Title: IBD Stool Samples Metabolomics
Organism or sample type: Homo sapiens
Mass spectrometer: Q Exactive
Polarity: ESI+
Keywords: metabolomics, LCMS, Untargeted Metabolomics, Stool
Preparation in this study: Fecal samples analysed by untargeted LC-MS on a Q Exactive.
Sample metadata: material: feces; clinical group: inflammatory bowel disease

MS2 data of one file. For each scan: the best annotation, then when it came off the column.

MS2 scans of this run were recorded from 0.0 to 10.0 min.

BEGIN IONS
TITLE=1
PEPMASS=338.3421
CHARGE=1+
55.0547 19 C4H7+
57.0704 41 C4H9+
69.0703 52 C5H9+
71.0859 25 C5H11+
81.0701 30 C6H9+
83.0857 56 C6H11+
95.0856 32 C7H11+
97.1013 49 C7H13+
109.1014 19 C8H13+
111.0807 18 C7H11O+
111.1170 21 C8H15+
114.0917 17 C6H12NO+
121.1015 23 C9H13+
135.1172 29 C10H15+
149.1326 19 C11H17+ (loss of C11H27NO)
303.3049 26 C22H39+ (loss of H2O + NH3)
321.3153 36 C22H41O+ (loss of NH3)
338.3422 100 precursor
END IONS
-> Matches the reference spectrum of FA 22:1 amide: C22H43NO, ion [M+H]+. Compound class: fatty acid amide. tR 7.6 min.

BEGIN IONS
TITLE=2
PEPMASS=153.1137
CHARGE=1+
59.0609 8 C2H7N2+ (loss of C5H6N2)
68.0498 12 C4H6N+ (loss of C3H7N3)
69.0451 8 C3H5N2+ (loss of C4H8N2)
70.0655 27 C4H8N+ (loss of C3H5N3)
71.0607 14 C3H7N2+ (loss of C4H6N2)
72.0811 9 C4H10N+ (loss of C3H3N3)
83.0606 10 C4H7N2+ (loss of C3H6N2)
85.0762 17 C4H9N2+ (loss of C3H4N2)
95.0604 29 C5H7N2+ (loss of C2H6N2)
97.0761 14 C5H9N2+ (loss of C2H4N2)
109.0762 17 C6H9N2+ (loss of CH4N2)
110.0715 45 C5H8N3+ (loss of C2H5N)
111.0793 57
111.0918 47 C6H11N2+ (loss of CH2N2)
112.0871 100 C5H10N3+ (loss of C2H3N)
122.0715 15 C6H8N3+ (loss of CH5N)
136.0874 38 C7H10N3+ (loss of NH3)
153.1137 71 precursor
END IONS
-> The ion is C7H13N4+. (p = 0.98). tR 7.6 min.

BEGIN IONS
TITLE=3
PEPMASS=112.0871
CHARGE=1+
54.0344 8 C3H4N+ (loss of C2H6N2)
56.0500 6 C3H6N+ (loss of C2H4N2)
58.0656 4 C3H8N+ (loss of C2H2N2)
68.0498 12 C4H6N+ (loss of CH4N2)
69.0451 4 C3H5N2+ (loss of C2H5N)
70.0529 7
70.0655 36 C4H8N+ (loss of CH2N2)
71.0607 22 C3H7N2+ (loss of C2H3N)
72.0811 4 C4H10N+ (loss of CN2)
83.0605 48 C4H7N2+ (loss of CH3N)
84.0809 3
85.0762 8 C4H9N2+ (loss of HCN)
89.0021 5
95.0604 12 C5H7N2+ (loss of NH3)
96.0808 14
97.0762 3
110.0715 8
112.0871 100 precursor
END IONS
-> The ion is C5H10N3+. (p = 1.00). tR 7.7 min.

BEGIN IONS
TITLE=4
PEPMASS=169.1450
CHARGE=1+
56.0500 15 C3H6N+ (loss of C5H11N3)
59.0608 49 C2H7N2+ (loss of C6H10N2)
70.0654 17 C4H8N+ (loss of C4H9N3)
83.0605 34 C4H7N2+ (loss of C4H10N2)
85.0761 23 C4H9N2+ (loss of C4H8N2)
97.0761 16 C5H9N2+ (loss of C3H8N2)
98.0714 32 C4H8N3+ (loss of C4H9N)
100.1122 31 C6H14N+ (loss of C2H3N3)
109.0651 17
110.0714 20 C5H8N3+ (loss of C3H9N)
111.0443 24
111.0919 100 C6H11N2+ (loss of C2H6N2)
124.0873 47 C6H10N3+ (loss of C2H7N)
125.0712 17
125.0825 18 C5H9N4+ (loss of C3H8)
126.0859 23
126.1029 18 C6H12N3+ (loss of C2H5N)
169.1450 34 precursor
END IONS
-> Ion C8H17N4+, likely [M+H]+ of C8H16N4; structure open. (p = 0.81). tR 7.4 min.

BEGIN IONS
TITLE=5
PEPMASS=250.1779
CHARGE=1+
59.0610 4
81.0701 5 C6H9+ (loss of C7H16NNaO2)
91.8898 5
113.8869 4
124.0875 11
133.1017 9 C10H13+ (loss of C3H12NNaO2)
151.0979 5
163.0983 5
180.8449 4
211.8121 4
250.1778 100 precursor
END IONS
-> The ion is C13H25NNaO2+. Another ion of the same compound would help confirm this. (p = 0.98). tR 8.2 min.

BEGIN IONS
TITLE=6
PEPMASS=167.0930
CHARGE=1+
109.0762 5 C6H9N2+ (loss of CH2N2O)
124.0873 19 C6H10N3+ (loss of HNCO)
125.0825 100 C5H9N4+ (loss of C2H2O)
126.0858 6
150.1029 4
167.0930 11 precursor
END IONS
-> Ion C7H11N4O+, likely [M+H]+ of C7H10N4O; structure open. (p = 0.95). tR 7.4 min.
Ranked candidates for C7H10N4O [M+H]+: CC(=O)Nc1nc(C)nc(C)n1 (in silico) 6%; CC(=O)Nc1nnc(C)c(C)n1 (in silico) 5%; N-[6-(methylamino)pyrimidin-4-yl]acetamide, CNc1cc(NC(C)=O)ncn1 4%; something else 85%

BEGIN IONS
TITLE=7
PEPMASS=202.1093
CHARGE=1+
79.0293 12 C4H3N2+ (loss of C6H9N3)
81.0450 3
93.0449 11 C5H5N2+ (loss of C5H7N3)
95.0604 3
119.0608 3
120.0559 26 C6H6N3+ (loss of C4H6N2)
121.0636 6
122.0714 4 C6H8N3+ (loss of C4H4N2)
124.0872 4
134.0716 9 C7H8N3+ (loss of C3H4N2)
136.0873 4
161.0823 100 C8H9N4+ (loss of C2H3N)
162.0855 8
162.0907 3
163.0981 6 C8H11N4+ (loss of C2HN)
175.0983 5 C9H11N4+ (loss of HCN)
179.0931 16
202.1093 36 precursor
END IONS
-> The ion is C10H12N5+. (p = 0.99). tR 7.8 min.

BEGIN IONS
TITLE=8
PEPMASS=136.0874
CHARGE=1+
54.0344 8 C3H4N+ (loss of C4H6N2)
55.0296 7 C2H3N2+ (loss of C5H7N)
55.0422 13
56.0500 11 C3H6N+ (loss of C4H4N2)
68.0499 14 C4H6N+ (loss of C3H4N2)
69.0451 7 C3H5N2+ (loss of C4H5N)
93.0448 17 C5H5N2+ (loss of C2H5N)
94.0527 11 C5H6N2+•
95.0604 56 C5H7N2+ (loss of C2H3N)
96.0557 28 C4H6N3+ (loss of C3H4)
96.0683 27
97.0761 6 C5H9N2+ (loss of C2HN)
108.0684 8 C6H8N2+•
109.0762 39 C6H9N2+ (loss of HCN)
110.0714 6 C5H8N3+ (loss of C2H2)
111.0555 23
134.0717 14
136.0874 100 precursor
END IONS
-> The ion is C7H10N3+. (p = 0.94). tR 7.5 min.

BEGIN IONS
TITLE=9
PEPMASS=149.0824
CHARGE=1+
66.0343 5 C4H4N+ (loss of C3H5N3)
67.0295 100 C3H3N2+ (loss of C4H6N2)
68.0328 3
107.0605 10 C6H7N2+ (loss of CH2N2)
108.0558 4 C5H6N3+ (loss of C2H3N)
108.0683 11 C6H8N2+•
109.0636 3
109.0762 6 C6H9N2+ (loss of CN2)
122.0715 4 C6H8N3+ (loss of HCN)
149.0825 13 precursor
END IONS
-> The ion is C7H9N4+. (p = 1.00). tR 7.4 min.

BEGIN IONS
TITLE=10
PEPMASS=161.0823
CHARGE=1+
54.0344 23 C3H4N+ (loss of C5H5N3)
68.0498 13 C4H6N+ (loss of C4H3N3)
79.0293 20 C4H3N2+ (loss of C4H6N2)
80.0371 37 C4H4N2+•
81.0449 24 C4H5N2+ (loss of C4H4N2)
82.0527 21
93.0448 27 C5H5N2+ (loss of C3H4N2)
95.0604 9 C5H7N2+ (loss of C3H2N2)
97.0761 6
120.0559 86 C6H6N3+ (loss of C2H3N)
121.0637 100 C6H7N3+•
122.0714 45 C6H8N3+ (loss of C2HN)
123.0793 21
133.0638 6
134.0716 15 C7H8N3+ (loss of HCN)
136.0874 19
138.0666 20
161.0823 95 precursor
END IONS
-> The ion is C8H9N4+. (p = 1.00). tR 7.8 min.

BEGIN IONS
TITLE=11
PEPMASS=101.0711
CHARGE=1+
56.0500 4 C3H6N+ (loss of CH3NO)
58.0656 5 C3H8N+ (loss of HNCO)
59.0609 100 C2H7N2+ (loss of C2H2O)
60.0449 13 C2H6NO+ (loss of C2H3N)
74.0967 6
101.0711 8 precursor
END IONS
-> Ion C4H9N2O+, likely [M+H]+ of C4H8N2O; structure open. (p = 0.81). tR 7.5 min.

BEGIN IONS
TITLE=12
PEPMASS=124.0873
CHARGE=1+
54.0344 5 C3H4N+ (loss of C3H6N2)
56.0500 3 C3H6N+ (loss of C3H4N2)
68.0498 2 C4H6N+ (loss of C2H4N2)
81.0449 37 C4H5N2+ (loss of C2H5N)
82.0527 29
83.0605 27 C4H7N2+ (loss of C2H3N)
95.0605 2 C5H7N2+ (loss of CH3N)
97.0761 1
107.0605 4 C6H7N2+ (loss of NH3)
124.0873 100 precursor
END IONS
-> The ion is C6H10N3+. (p = 1.00). tR 7.9 min.

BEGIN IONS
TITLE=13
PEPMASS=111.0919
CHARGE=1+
54.0344 4 C3H4N+ (loss of C3H7N)
56.0500 5 C3H6N+ (loss of C3H5N)
68.0499 17 C4H6N+ (loss of C2H5N)
69.0451 28 C3H5N2+ (loss of C3H6)
70.0291 5
70.0529 7
70.0655 37 C4H8N+ (loss of C2H3N)
71.0607 19 C3H7N2+ (loss of C3H4)
81.0449 7 C4H5N2+ (loss of C2H6)
83.0605 11 C4H7N2+ (loss of C2H4)
85.0762 6 C4H9N2+ (loss of C2H2)
88.0043 16
89.0020 6
94.0652 5 C6H8N+ (loss of NH3)
95.0604 11 C5H7N2+ (loss of CH4)
97.0096 10
98.0073 5
111.0919 100 precursor
END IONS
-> The ion is C6H11N2+. (p = 1.00). tR 8.1 min.

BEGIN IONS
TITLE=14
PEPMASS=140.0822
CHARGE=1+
56.0500 5 C3H6N+ (loss of C3H4N2O)
57.0452 5 C2H5N2+ (loss of C4H5NO)
58.0292 9 C2H4NO+ (loss of C4H6N2)
71.0607 6 C3H7N2+ (loss of C3H3NO)
81.0449 6 C4H5N2+ (loss of C2H5NO)
82.0653 4
95.0604 15 C5H7N2+ (loss of CH3NO)
97.0761 8 C5H9N2+ (loss of HNCO)
98.0714 100 C4H8N3+ (loss of C2H2O)
99.0554 15 C4H7N2O+ (loss of C2H3N)
99.0747 5
99.0918 5
100.0506 7 C3H6N3O+ (loss of C3H4)
108.0684 5
116.9721 4
122.0715 48 C6H8N3+ (loss of H2O)
123.0919 4
140.0822 38 precursor
END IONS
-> Ion C6H10N3O+, likely [M+H]+ of C6H9N3O; structure open. (p = 0.85). tR 7.6 min.

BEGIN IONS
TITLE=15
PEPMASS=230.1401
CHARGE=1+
67.0546 11 C5H7+ (loss of C7H9N5)
83.0857 11 C6H11+ (loss of C6H5N5)
93.0701 10 C7H9+ (loss of C5H7N5)
95.0855 12 C7H11+ (loss of C5H5N5)
96.0889 11
106.0402 12 C5H4N3+ (loss of C7H12N2)
147.0669 28 C7H7N4+ (loss of C5H9N)
147.0796 12 C8H9N3+•
148.0873 15 C8H10N3+ (loss of C4H6N2)
149.0826 21 C7H9N4+ (loss of C5H7N)
162.9978 13
176.1518 16
184.8893 18
187.0982 20 C10H11N4+ (loss of C2H5N)
188.0936 18 C9H10N5+ (loss of C3H6)
188.1063 51 C10H12N4+•
189.1142 12 C10H13N4+ (loss of C2H3N)
230.1401 100 precursor
END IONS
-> The ion is C12H16N5+. Another ion of the same compound would help confirm this. (p = 0.95). tR 7.4 min.

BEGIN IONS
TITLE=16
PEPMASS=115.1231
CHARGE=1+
55.0548 13 C4H7+ (loss of C2H8N2)
56.0500 32 C3H6N+ (loss of C3H9N)
58.0656 24 C3H8N+ (loss of C3H7N)
59.0371 15
59.0608 13 C2H7N2+ (loss of C4H8)
60.0449 7
67.0295 34
70.0655 100 C4H8N+ (loss of C2H7N)
71.0607 17 C3H7N2+ (loss of C3H8)
72.0811 96 C4H10N+ (loss of C2H5N)
73.0764 61 C3H9N2+ (loss of C3H6)
74.0604 15
75.0107 15
87.0918 8 C4H11N2+ (loss of C2H4)
97.0761 67
98.0601 14
98.0965 19 C6H12N+ (loss of NH3)
115.1231 13 precursor
END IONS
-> Ion C6H15N2+, likely [M+H]+ of C6H14N2; structure open. (p = 0.95). tR 7.9 min.

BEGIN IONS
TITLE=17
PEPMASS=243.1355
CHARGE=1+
81.0701 6 C6H9+ (loss of C6H6N6)
120.0558 10 C6H6N3+ (loss of C6H9N3)
122.0715 4 C6H8N3+ (loss of C6H7N3)
134.0715 5 C7H8N3+ (loss of C5H7N3)
136.0874 6 C7H10N3+ (loss of C5H5N3)
148.0872 5 C8H10N3+ (loss of C4H5N3)
161.0823 79 C8H9N4+ (loss of C4H6N2)
162.0856 10
163.0981 7 C8H11N4+ (loss of C4H4N2)
163.1482 7
179.0930 29
180.1750 5
202.1093 100 C10H12N5+ (loss of C2H3N)
203.1126 5
220.1195 71
221.1230 9
226.1803 23
243.1353 18 precursor
END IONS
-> The ion is C12H15N6+. Another ion of the same compound would help confirm this. (p = 0.97). tR 7.9 min.

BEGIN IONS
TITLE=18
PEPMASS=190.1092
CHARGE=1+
66.0342 4 C4H4N+ (loss of C5H8N4)
67.0295 73 C3H3N2+ (loss of C6H9N3)
80.0497 9 C5H6N+ (loss of C4H6N4)
85.0398 8
107.0605 20 C6H7N2+ (loss of C3H5N3)
108.0557 6 C5H6N3+ (loss of C4H6N2)
108.0639 3
109.0763 3
122.0714 4 C6H8N3+ (loss of C3H4N2)
124.0872 7 C6H10N3+ (loss of C3H2N2)
141.0537 4
148.0872 20 C8H10N3+ (loss of CH2N2)
149.0825 100 C7H9N4+ (loss of C2H3N)
150.0858 6
150.1029 4 C8H12N3+ (loss of CN2)
173.0826 3
190.1093 11 precursor
END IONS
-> The ion is C9H12N5+. (p = 0.99). tR 7.9 min.

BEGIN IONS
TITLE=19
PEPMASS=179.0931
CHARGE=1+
68.0498 5 C4H6N+ (loss of C4H5N3O)
81.0449 12 C4H5N2+ (loss of C4H6N2O)
83.0606 4
95.0605 22 C5H7N2+ (loss of C3H4N2O)
96.0556 7 C4H6N3+ (loss of C4H5NO)
97.0761 5 C5H9N2+ (loss of C3H2N2O)
110.0715 7 C5H8N3+ (loss of C3H3NO)
120.0559 6 C6H6N3+ (loss of C2H5NO)
122.0716 6 C6H8N3+ (loss of C2H3NO)
124.0872 4
136.0874 7 C7H10N3+ (loss of HNCO)
137.0826 100 C6H9N4+ (loss of C2H2O)
138.0665 5 C6H8N3O+ (loss of C2H3N)
138.0859 7
138.1028 6
139.0983 4
161.0823 13 C8H9N4+ (loss of H2O)
179.0931 19 precursor
END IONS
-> The ion is C8H11N4O+. (p = 0.96). tR 7.8 min.

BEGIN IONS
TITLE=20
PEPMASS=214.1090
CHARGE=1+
91.0291 18 C5H3N2+ (loss of C6H9N3)
93.0448 8 C5H5N2+ (loss of C6H7N3)
95.0856 12
97.0650 7
97.0762 11 C5H9N2+ (loss of C6H3N3)
107.0604 8 C6H7N2+ (loss of C5H5N3)
122.0715 9 C6H8N3+ (loss of C5H4N2)
132.0560 47 C7H6N3+ (loss of C4H6N2)
133.0637 28 C7H7N3+•
134.0716 30 C7H8N3+ (loss of C4H4N2)
136.0874 10 C7H10N3+ (loss of C4H2N2)
146.0716 11 C8H8N3+ (loss of C3H4N2)
173.0826 74 C9H9N4+ (loss of C2H3N)
174.0905 100 C9H10N4+•
175.0992 19
187.0982 9 C10H11N4+ (loss of HCN)
188.1064 10 C10H12N4+•
214.1092 35 precursor
END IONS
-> The ion is C11H12N5+. (p = 0.96). tR 7.6 min.

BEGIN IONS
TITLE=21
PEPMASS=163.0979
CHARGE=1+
54.0344 42 C3H4N+ (loss of C5H7N3)
80.0371 14 C4H4N2+•
81.0449 38 C4H5N2+ (loss of C4H6N2)
82.0527 41
83.0606 4
95.0604 11 C5H7N2+ (loss of C3H4N2)
97.0761 16 C5H9N2+ (loss of C3H2N2)
120.0559 4
121.0636 10
121.0762 5 C7H9N2+ (loss of CH2N2)
122.0715 100 C6H8N3+ (loss of C2H3N)
123.0749 6
123.0792 38 C6H9N3+•
124.0872 4 C6H10N3+ (loss of C2HN)
136.0873 47 C7H10N3+ (loss of HCN)
137.0906 4
140.0822 12
163.0979 76 precursor
END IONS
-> The ion is C8H11N4+. (p = 1.00). tR 8.1 min.

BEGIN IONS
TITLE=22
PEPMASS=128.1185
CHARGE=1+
58.0657 3
59.0609 24 C2H7N2+ (loss of C4H7N)
60.0449 14
70.0655 54 C4H8N+ (loss of C2H6N2)
72.0811 3
82.0654 3
83.0606 9 C4H7N2+ (loss of C2H7N)
84.0810 4
85.0762 33 C4H9N2+ (loss of C2H5N)
86.0602 3
87.0918 3
97.0761 3
111.0919 100 C6H11N2+ (loss of NH3)
112.0952 6
128.1186 15 precursor
END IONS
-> The ion is C6H14N3+. (p = 1.00). tR 7.5 min.
Ranked candidates for C6H13N3 [M+H]+: 2-(2-methyl-4,5-dihydroimidazol-1-yl)ethanamine, CC1=NCCN1CCN 10%; something else 90%

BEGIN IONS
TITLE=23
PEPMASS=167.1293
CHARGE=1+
124.0872 8 C6H10N3+ (loss of C2H5N)
125.0825 100 C5H9N4+ (loss of C3H6)
126.0858 6
END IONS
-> Ion C8H15N4+, likely [M+H]+ of C8H14N4; structure open. (p = 0.87). tR 7.4 min.
